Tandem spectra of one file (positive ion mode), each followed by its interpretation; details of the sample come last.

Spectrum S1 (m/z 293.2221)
82.065:0.15 [C5H8N+]
105.070:0.06 [C8H9+]
152.143:0.26 [C10H18N+]
164.144:0.14 [C11H18N+]
247.217:0.43 [C16H27N2+ (CH2O2 lost)]
293.222:1.00 [precursor]
The ion is C17H29N2O2+. Estimated probability 0.99. Eluted at 582 s.

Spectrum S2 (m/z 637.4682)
86.096:0.37 [C5H12N+]
87.100:0.02
105.070:0.24 [C8H9+]
122.096:0.86 [C8H12N+]
123.100:0.07
170.154:0.42 [C10H20NO+]
171.157:0.04
198.149:0.46 [C11H20NO2+]
199.152:0.05
235.180:0.05 [C14H23N2O+]
319.238:1.00 [C19H31N2O2+]
320.241:0.19
The ion is C38H61N4O4+. Estimated probability 0.99. Eluted at 610 s.

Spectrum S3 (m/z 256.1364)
70.065:0.05 [C4H8N+]
116.071:0.12 [C5H10NO2+]
156.011:0.18 [C6H6NO2S+]
168.084:0.34 [C9H14NS+ (C4H8O2 lost)]
170.027:0.07 [C7H8NO2S+ (C6H14 lost)]
199.066:0.16 [C9H13NO2S+•]
213.082:0.09 [C10H15NO2S+•]
256.137:1.00 [precursor]
C13H22NO2S+; most likely C13H21NO2S as [M+H]+. No structure assigned. Estimated probability 0.88. Eluted at 614 s.
Chance of each structure for C13H21NO2S [M+H]+: 5-(dibutylamino)thiophene-2-carboxylic acid, CCCCN(CCCC)c1ccc(C(=O)O)s1: 0.18 | 4-(dibutylamino)thiophene-2-carboxylic acid, CCCCN(CCCC)c1csc(C(=O)O)c1: 0.13 | none of these: 0.69

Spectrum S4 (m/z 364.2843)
74.024:0.04 [C2H4NO2+]
84.081:0.19 [C5H10N+]
95.085:0.03
105.070:0.20 [C8H9+]
107.050:0.01
109.101:0.02
130.086:1.00 [C6H12NO2+]
216.138:0.03
228.161:0.01
256.169:0.02
364.283:0.46 [precursor]
The ion is C22H38NO3+. Estimated probability 0.99. Eluted at 599 s.

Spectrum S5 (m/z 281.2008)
94.065:0.32 [C6H8N+]
105.070:0.33 [C8H9+]
133.102:0.01
150.127:0.53 [C10H16N+]
175.123:0.10 [C11H15N2+]
190.147:0.02
281.201:1.00 [precursor]
C19H25N2+; most likely C19H24N2 as [M+H]+. No structure assigned. Estimated probability 0.92. Eluted at 588 s.

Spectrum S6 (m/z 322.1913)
105.070:0.03
135.055:0.02 [C7H7N2O+]
147.104:0.27 [C10H13N+•]
160.112:0.15 [C11H14N+]
172.112:0.03 [C12H14N+]
175.087:0.04 [C10H11N2O+]
248.119:0.02
252.112:0.02 [C15H14N3O+ (C5H10 lost)]
262.134:0.02 [C17H16N3+ (C3H8O lost)]
264.151:0.04 [C19H20O+•]
275.142:0.03
279.138:0.02
290.165:0.12 [C19H20N3+ (CH4O lost)]
292.145:0.32 [C18H18N3O+ (C2H6 lost)]
307.168:0.25 [C19H21N3O+•]
322.191:1.00 [precursor]
C20H23N3O, [M+H]+: Cycloprodigiosin or an isomer (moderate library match). COC1=CC(c2ccc[nH]2)=NC1=Cc1[nH]c(C)c2c1C(C)CCC2. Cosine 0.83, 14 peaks. Eluted at 666 s.

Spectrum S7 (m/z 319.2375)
85.065:0.04
86.097:1.00 [C5H12N+]
87.100:0.07
105.070:0.77 [C8H9+]
106.073:0.06
122.096:0.84 [C8H12N+]
123.100:0.07
170.154:0.60 [C10H20NO+]
171.157:0.06
198.149:0.68 [C11H20NO2+]
199.152:0.08
218.154:0.01
235.180:0.05 [C14H23N2O+ (C5H8O lost)]
319.237:0.04 [precursor]
The ion is C19H31N2O2+. Estimated probability 1.00. Eluted at 607 s.

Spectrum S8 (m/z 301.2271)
77.038:0.04
86.096:0.07 [C5H12N+]
105.070:1.00 [C8H9+]
121.065:0.16 [C8H9O+]
179.154:0.07 [C11H19N2+]
299.212:0.25
301.227:0.89 [precursor]
C19H29N2O+; most likely C19H28N2O as [M+H]+. No structure assigned. Estimated probability 0.93. Eluted at 574 s.
Chance of each structure for C19H28N2O [M+H]+: CCC12CN3CC(CC)(CN(C1)C3c1ccc(C)cc1)C2O: 0.06 | CCC12CN3CC(CC)(CN(C1)C3c1ccccc1C)C2O: 0.05 | CCC12CN3CC(CC)(CN(C1)C3c1cccc(C)c1)C2O: 0.03 | none of these: 0.86

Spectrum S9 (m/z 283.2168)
82.065:0.19 [C5H8N+]
94.065:0.01
105.070:0.80 [C8H9+]
135.091:0.08 [C8H11N2+]
152.143:0.34 [C10H18N+]
164.143:0.02
283.217:1.00 [precursor]
Formula C19H26N2 ([M+H]+), rings plus double bonds: 8. No structure assigned. Eluted at 641 s.

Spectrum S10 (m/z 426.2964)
70.065:0.27 [C4H8N+]
86.096:0.27 [C5H12N+]
170.154:0.07 [C10H20NO+]
229.154:1.00 [C11H21N2O3+]
297.216:0.04
C22H40N3O5+; most likely C22H39N3O5 as [M+H]+. No structure assigned. Estimated probability 0.98. Eluted at 590 s.

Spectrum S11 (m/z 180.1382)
80.049:0.04 [C5H6N+]
94.065:0.30 [C6H8N+ (C5H10O lost)]
123.068:0.22 [C7H9NO+•]
180.138:1.00 [precursor]
The ion is C11H18NO+. Estimated probability 0.98. Eluted at 659 s.

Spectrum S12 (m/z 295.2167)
94.065:0.33 [C6H8N+]
105.070:0.30 [C8H9+]
162.115:0.10 [C10H14N2+•]
164.143:0.42 [C11H18N+]
175.123:0.29 [C11H15N2+]
189.139:0.05 [C12H17N2+]
295.216:1.00 [precursor]
The ion is C20H27N2+. Estimated probability 0.96. Eluted at 642 s.

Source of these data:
Source: Pseudoalteromonas
Mass spectrometer: impact II
Sample: strain: DL2-2.2; medium: agar; extract: Wet
Project: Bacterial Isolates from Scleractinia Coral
